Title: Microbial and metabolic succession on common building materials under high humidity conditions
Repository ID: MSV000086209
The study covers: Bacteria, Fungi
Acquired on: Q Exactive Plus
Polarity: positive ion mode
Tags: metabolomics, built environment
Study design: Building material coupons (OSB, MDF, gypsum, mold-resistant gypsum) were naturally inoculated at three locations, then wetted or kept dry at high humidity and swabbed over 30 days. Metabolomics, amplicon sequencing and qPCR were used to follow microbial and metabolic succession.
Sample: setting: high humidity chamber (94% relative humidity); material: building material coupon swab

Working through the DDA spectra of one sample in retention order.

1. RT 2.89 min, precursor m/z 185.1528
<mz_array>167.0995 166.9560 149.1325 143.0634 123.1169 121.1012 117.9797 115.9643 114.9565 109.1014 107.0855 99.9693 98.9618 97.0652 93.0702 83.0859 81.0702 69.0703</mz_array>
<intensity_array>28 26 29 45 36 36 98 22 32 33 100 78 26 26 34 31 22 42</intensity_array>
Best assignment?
Likely formula C11H20O2 ([M+H]+, ion C11H21O2+).
Peak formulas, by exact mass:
  149.1325 = C11H17+ (loss of 2 H2O)
  123.1169 = C9H15+ (loss of C2H6O2)
  121.1012 = C9H13+ (loss of C2H8O2)
  109.1014 = C8H13+ (loss of C3H8O2)
  107.0855 = C8H11+ (loss of C3H10O2)
  97.0652 = C6H9O+ (loss of C5H12O)
  93.0702 = C7H9+ (loss of C4H12O2)
  83.0859 = C6H11+
  81.0702 = C6H9+
  69.0703 = C5H9+

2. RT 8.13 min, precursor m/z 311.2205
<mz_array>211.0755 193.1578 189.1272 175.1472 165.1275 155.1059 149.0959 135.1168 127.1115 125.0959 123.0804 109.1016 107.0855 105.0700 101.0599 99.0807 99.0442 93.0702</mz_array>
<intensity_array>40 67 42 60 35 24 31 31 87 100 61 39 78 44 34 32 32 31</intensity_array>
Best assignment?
The ion is C18H31O4+.
Peak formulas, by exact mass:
  193.1578 = C13H21O+
  175.1472 = C13H19+
  165.1275 = C11H17O+
  155.1059 = C9H15O2+
  149.0959 = C10H13O+
  135.1168 = C10H15+
  127.1115 = C8H15O+
  125.0959 = C8H13O+
  123.0804 = C8H11O+
  109.1016 = C8H13+
  107.0855 = C8H11+
  105.0700 = C8H9+
  101.0599 = C5H9O2+
  99.0807 = C6H11O+
  99.0442 = C5H7O2+
  93.0702 = C7H9+

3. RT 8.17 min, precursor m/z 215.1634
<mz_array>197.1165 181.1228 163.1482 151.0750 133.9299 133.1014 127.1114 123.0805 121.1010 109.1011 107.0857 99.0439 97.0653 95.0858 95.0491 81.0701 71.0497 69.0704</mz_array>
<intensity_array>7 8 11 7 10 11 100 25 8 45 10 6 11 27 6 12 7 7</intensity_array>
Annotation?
Likely formula C12H22O3 ([M+H]+, ion C12H23O3+).
Peak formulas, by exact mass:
  181.1228 = C11H17O2+ (loss of CH6O)
  133.1014 = C10H13+ (loss of C2H10O3)
  127.1114 = C8H15O+ (loss of C4H8O2)
  121.1010 = C9H13+ (loss of C3H10O3)
  109.1011 = C8H13+
  107.0857 = C8H11+
  99.0439 = C5H7O2+
  97.0653 = C6H9O+
  95.0858 = C7H11+
  95.0491 = C6H7O+
  81.0701 = C6H9+
  71.0497 = C4H7O+
  69.0704 = C5H9+

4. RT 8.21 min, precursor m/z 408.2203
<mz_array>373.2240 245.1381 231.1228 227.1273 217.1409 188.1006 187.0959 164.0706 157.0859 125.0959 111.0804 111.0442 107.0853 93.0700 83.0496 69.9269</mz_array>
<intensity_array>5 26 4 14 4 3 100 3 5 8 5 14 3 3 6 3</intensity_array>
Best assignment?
Likely formula C18H30O9 ([M+NH4]+, ion C18H34NO9+).
Peak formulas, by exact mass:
  245.1381 = C12H21O5+
  231.1228 = C11H19O5+
  227.1273 = C12H19O4+
  187.0959 = C9H15O4+
  157.0859 = C8H13O3+
  125.0959 = C8H13O+
  111.0804 = C7H11O+
  111.0442 = C6H7O2+
  83.0496 = C5H7O+

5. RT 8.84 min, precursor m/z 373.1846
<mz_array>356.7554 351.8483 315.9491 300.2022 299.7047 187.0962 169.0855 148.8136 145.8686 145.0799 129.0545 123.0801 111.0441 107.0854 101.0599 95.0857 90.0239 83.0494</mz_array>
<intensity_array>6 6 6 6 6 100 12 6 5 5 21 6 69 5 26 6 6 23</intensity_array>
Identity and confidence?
The ion is C18H29O8+.
Peak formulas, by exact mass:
  187.0962 = C9H15O4+
  169.0855 = C9H13O3+
  129.0545 = C6H9O3+
  123.0801 = C8H11O+
  111.0441 = C6H7O2+
  107.0854 = C8H11+
  101.0599 = C5H9O2+
  95.0857 = C7H11+
  83.0494 = C5H7O+

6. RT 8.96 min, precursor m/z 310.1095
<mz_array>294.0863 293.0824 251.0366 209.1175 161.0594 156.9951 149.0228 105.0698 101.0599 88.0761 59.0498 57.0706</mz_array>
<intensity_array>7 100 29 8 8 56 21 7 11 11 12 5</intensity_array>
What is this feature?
The ion is C15H20NO4S+. Likely class: Benzene and substituted derivatives.
Peak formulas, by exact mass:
  293.0824 = C15H17O4S+ (loss of NH3)
  251.0366 = C12H11O4S+ (loss of C3H9N)
  209.1175 = C12H17O3+
  161.0594 = C10H9O2+
  156.9951 = C6H5O3S+
  149.0228 = C8H5O3+
  105.0698 = C8H9+
  101.0599 = C5H9O2+
  59.0498 = C3H7O+
  57.0706 = C4H9+

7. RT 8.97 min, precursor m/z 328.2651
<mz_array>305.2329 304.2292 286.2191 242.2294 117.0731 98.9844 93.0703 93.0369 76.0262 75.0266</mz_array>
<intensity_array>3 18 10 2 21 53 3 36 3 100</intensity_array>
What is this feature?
Unassigned.

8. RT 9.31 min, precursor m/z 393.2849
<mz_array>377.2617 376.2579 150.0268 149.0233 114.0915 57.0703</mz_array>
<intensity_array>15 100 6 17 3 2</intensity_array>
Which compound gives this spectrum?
Best ion formula, uncertain: C21H37N4O3+.
Peak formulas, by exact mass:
  376.2579 = C21H34N3O3+ (loss of NH3)
  149.0233 = C8H5O3+
Possible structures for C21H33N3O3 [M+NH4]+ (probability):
  CC(C)(C)C(=O)Nc1cc(NC(=O)C(C)(C)C)cc(NC(=O)C(C)(C)C)c1 (0.25)
  something else (0.75)

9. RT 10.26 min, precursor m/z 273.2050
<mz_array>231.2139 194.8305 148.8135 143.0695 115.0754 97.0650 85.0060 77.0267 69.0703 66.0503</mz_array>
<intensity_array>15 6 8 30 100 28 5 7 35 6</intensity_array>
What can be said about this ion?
Likely formula C15H28O4 ([M+H]+, ion C15H29O4+).
Peak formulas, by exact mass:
  143.0695 = C7H11O3+
  115.0754 = C6H11O2+
  97.0650 = C6H9O+
  69.0703 = C5H9+
